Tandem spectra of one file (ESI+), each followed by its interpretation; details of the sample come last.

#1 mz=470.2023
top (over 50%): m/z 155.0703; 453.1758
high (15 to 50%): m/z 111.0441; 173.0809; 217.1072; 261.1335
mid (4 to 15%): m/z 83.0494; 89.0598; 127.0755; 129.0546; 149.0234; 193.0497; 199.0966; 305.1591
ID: Likely formula C22H28O10 ([M+NH4]+, ion C22H32NO10+). Likely class: Carboxylic acids and derivatives. (p = 0.93). RT 8.3 min.
Fragment ions: 83.0494 C5H7O+ | 89.0598 C4H9O2+ | 111.0441 C6H7O2+ | 127.0755 C7H11O2+ | 129.0546 C6H9O3+ | 149.0234 C8H5O3+ | 155.0703 C8H11O3+ | 173.0809 C8H13O4+ | 193.0497 C10H9O4+ | 199.0966 C10H15O4+ | 217.1072 C10H17O5+ | 261.1335 C12H21O6+ | 305.1591 C14H25O7+ | 453.1758 C22H29O10+ (loss of NH3)
Chance of each structure for C22H28O10 [M+NH4]+: 0.43 O=C1CCCCC(=O)OCCOCCOC(=O)c2ccccc2C(=O)OCCOCCO1 | 0.05 O=C1CCCCC(=O)OCCOCCOC(=O)c2cccc(c2)C(=O)OCCOCCO1 | 0.04 O=C1CCCCC(=O)OCCOC(=O)c2ccccc2C(=O)OCCOCCOCCO1 (in silico) | 0.48 not listed

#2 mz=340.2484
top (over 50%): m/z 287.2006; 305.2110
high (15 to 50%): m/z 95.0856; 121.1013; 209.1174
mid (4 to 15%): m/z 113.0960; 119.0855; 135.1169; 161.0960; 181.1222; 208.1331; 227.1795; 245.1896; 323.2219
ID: Likely formula C19H30O4 ([M+NH4]+, ion C19H34NO4+). (p = 0.98). RT 8.3 min.
Fragment ions: 95.0856 C7H11+ | 113.0960 C7H13O+ | 119.0855 C9H11+ | 121.1013 C9H13+ | 135.1169 C10H15+ | 161.0960 C11H13O+ | 181.1222 C11H17O2+ | 208.1331 C12H18NO2+ | 209.1174 C12H17O3+ | 227.1795 C17H23+ | 245.1896 C17H25O+ (loss of C2H9NO3) | 287.2006 C19H27O2+ (loss of 2 H2O + NH3) | 305.2110 C19H29O3+ (loss of H2O + NH3) | 323.2219 C19H31O4+ (loss of NH3)

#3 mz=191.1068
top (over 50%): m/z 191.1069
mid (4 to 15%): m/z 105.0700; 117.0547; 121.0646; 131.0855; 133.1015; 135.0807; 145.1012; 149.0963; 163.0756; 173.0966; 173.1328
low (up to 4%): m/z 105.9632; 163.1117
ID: Composition C12H15O2+; not identified further. (p = 0.99). RT 8.3 min.
Fragment ions: 105.0700 C8H9+ (loss of C4H6O2) | 121.0646 C8H9O+ (loss of C4H6O) | 131.0855 C10H11+ (loss of C2H4O2) | 133.1015 C10H13+ (loss of C2H2O2) | 135.0807 C9H11O+ (loss of C3H4O) | 145.1012 C11H13+ (loss of CH2O2) | 149.0963 C10H13O+ (loss of C2H2O) | 163.0756 C10H11O2+ (loss of C2H4) | 163.1117 C11H15O+ (loss of CO) | 173.0966 C12H13O+ (loss of H2O) | 191.1069 precursor

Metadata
Source given for the study: environmental samples
Mass spectrometer: Q Exactive
Run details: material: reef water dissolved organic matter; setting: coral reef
Project: Moorea2021 Diel PearlJam Recharge
